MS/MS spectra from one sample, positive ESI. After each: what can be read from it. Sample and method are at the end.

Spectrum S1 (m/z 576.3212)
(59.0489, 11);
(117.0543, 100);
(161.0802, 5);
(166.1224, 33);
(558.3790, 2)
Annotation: Composition C24H50NO14+; not identified further. tR 9.2 min.
Fragment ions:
  m/z 166.1224 C10H16NO+
  m/z 161.0802 C7H13O4+
  m/z 117.0543 C5H9O3+
  m/z 59.0489 C3H7O+

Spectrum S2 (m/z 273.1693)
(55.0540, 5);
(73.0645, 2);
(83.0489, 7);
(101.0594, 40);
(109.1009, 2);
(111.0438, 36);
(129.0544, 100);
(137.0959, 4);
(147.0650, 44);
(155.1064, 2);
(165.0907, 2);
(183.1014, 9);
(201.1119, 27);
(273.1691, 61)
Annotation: Composition C14H25O5+; not identified further. tR 9.2 min.
Fragment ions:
  m/z 273.1691 precursor
  m/z 201.1119 C10H17O4+ (loss of C4H8O)
  m/z 183.1014 C10H15O3+ (loss of C4H10O2)
  m/z 147.0650 C6H11O4+
  m/z 129.0544 C6H9O3+
  m/z 111.0438 C6H7O2+
  m/z 101.0594 C5H9O2+
  m/z 83.0489 C5H7O+
  m/z 55.0540 C4H7+

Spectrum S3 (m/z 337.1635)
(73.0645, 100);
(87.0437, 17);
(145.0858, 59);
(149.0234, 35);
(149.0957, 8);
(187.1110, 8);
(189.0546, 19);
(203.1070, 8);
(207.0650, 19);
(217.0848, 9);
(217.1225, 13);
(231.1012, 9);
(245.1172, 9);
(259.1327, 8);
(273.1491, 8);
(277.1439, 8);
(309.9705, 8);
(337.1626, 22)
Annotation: Best ion formula, uncertain: C18H25O6+. tR 10.6 min.
Fragment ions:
  m/z 337.1626 precursor
  m/z 259.1327 C16H19O3+ (loss of C2H6O3)
  m/z 245.1172 C15H17O3+ (loss of C3H8O3)
  m/z 231.1012 C14H15O3+
  m/z 217.1225 C14H17O2+
  m/z 217.0848 C13H13O3+
  m/z 207.0650 C11H11O4+
  m/z 203.1070 C13H15O2+
  m/z 189.0546 C11H9O3+
  m/z 187.1110 C13H15O+
  m/z 149.0957 C10H13O+
  m/z 149.0234 C8H5O3+
  m/z 145.0858 C7H13O3+
  m/z 87.0437 C4H7O2+
  m/z 73.0645 C4H9O+

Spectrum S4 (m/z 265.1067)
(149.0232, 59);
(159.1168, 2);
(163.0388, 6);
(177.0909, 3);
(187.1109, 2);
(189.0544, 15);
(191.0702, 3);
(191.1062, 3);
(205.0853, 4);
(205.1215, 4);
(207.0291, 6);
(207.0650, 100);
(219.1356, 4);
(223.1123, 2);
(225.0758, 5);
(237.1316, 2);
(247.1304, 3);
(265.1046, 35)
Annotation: Composition C14H17O5+; not identified further. tR 10.7 min.
Fragment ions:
  m/z 265.1046 precursor
  m/z 225.0758 C11H13O5+ (loss of C3H4)
  m/z 207.0650 C11H11O4+ (loss of C3H6O)
  m/z 207.0291 C10H7O5+ (loss of C4H10)
  m/z 189.0544 C11H9O3+ (loss of C3H8O2)
  m/z 163.0388 C9H7O3+
  m/z 149.0232 C8H5O3+

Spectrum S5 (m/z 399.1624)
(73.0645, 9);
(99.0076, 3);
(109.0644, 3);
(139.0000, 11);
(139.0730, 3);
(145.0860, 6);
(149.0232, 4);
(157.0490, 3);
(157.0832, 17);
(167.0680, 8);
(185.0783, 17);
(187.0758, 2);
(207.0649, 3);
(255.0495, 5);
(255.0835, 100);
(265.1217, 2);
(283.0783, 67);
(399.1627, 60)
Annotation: Ion C17H28NaO9+, likely [M+Na]+ of C17H28O9; structure open. tR 10.9 min.
Fragment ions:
  m/z 399.1627 precursor
  m/z 283.0783 C11H16NaO7+
  m/z 255.0835 C10H16NaO6+
  m/z 185.0783 C7H14NaO4+
  m/z 167.0680 C7H12NaO3+
  m/z 157.0832 C6H14NaO3+
  m/z 145.0860 C7H13O3+
  m/z 139.0000 C4H4NaO4+
  m/z 73.0645 C4H9O+

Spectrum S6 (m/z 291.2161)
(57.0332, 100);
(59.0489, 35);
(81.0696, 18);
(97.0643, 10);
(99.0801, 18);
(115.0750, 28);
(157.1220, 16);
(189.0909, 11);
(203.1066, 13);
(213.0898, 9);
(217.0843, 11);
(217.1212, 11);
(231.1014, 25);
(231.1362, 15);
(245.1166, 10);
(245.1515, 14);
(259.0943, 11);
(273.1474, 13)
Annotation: Ion C15H31O5+, likely [M+H]+ of C15H30O5; structure open. tR 11.8 min.
Fragment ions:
  m/z 157.1220 C9H17O2+
  m/z 115.0750 C6H11O2+
  m/z 99.0801 C6H11O+
  m/z 97.0643 C6H9O+
  m/z 81.0696 C6H9+
  m/z 59.0489 C3H7O+
  m/z 57.0332 C3H5O+
Candidates, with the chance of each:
  24% C=CCOCC(C)OCC(C)OCC(C)OCC(C)O as [M+H]+
  8% 2-[2-[2-(2-prop-2-enoxypropoxy)propoxy]propoxy]propan-1-ol, C=CCOC(C)COC(C)COC(C)COC(C)CO as [M+H]+
  4% PPG (5), CC(O)COC(C)COC(C)COC(C)COC(C)CO as [M+H-H2O]+
  64% none of these

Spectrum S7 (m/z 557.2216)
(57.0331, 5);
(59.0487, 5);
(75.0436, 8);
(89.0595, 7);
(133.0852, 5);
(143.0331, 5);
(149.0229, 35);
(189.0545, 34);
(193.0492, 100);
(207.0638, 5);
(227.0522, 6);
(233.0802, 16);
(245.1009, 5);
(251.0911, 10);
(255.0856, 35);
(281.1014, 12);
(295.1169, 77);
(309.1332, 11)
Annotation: Ion C26H37O13+, likely [M+H]+ of C26H36O13; structure open. Another ion of the same compound would help confirm this. tR 12.1 min.
Fragment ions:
  m/z 309.1332 C16H21O6+
  m/z 295.1169 C15H19O6+
  m/z 281.1014 C14H17O6+
  m/z 255.0856 C12H15O6+
  m/z 251.0911 C13H15O5+
  m/z 245.1009 C11H17O6+
  m/z 233.0802 C13H13O4+
  m/z 207.0638 C11H11O4+
  m/z 193.0492 C10H9O4+
  m/z 189.0545 C11H9O3+
  m/z 149.0229 C8H5O3+
  m/z 143.0331 C6H7O4+
  m/z 133.0852 C6H13O3+
  m/z 89.0595 C4H9O2+
  m/z 75.0436 C3H7O2+
  m/z 59.0487 C3H7O+
  m/z 57.0331 C3H5O+

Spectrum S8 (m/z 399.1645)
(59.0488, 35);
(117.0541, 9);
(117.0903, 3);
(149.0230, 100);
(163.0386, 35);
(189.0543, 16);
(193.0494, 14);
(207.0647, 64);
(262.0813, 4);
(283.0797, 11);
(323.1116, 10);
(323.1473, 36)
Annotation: Best ion formula, uncertain: C19H27O9+. tR 12.5 min.
Fragment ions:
  m/z 323.1473 C17H23O6+ (loss of C2H4O3)
  m/z 323.1116 C16H19O7+ (loss of C3H8O2)
  m/z 283.0797 C13H15O7+
  m/z 207.0647 C11H11O4+
  m/z 193.0494 C10H9O4+
  m/z 189.0543 C11H9O3+
  m/z 163.0386 C9H7O3+
  m/z 149.0230 C8H5O3+
  m/z 117.0541 C5H9O3+
  m/z 59.0488 C3H7O+

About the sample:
Source given for the study: environmental samples
MS platform: Q Exactive
Study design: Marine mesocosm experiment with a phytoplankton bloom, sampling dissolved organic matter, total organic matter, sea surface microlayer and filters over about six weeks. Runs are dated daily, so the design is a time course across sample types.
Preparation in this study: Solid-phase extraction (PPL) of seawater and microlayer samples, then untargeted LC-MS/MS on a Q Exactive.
Extract: solid-phase extraction (PPL)
Material: dissolved organic matter
Setting: seaspray mesocosm
Project: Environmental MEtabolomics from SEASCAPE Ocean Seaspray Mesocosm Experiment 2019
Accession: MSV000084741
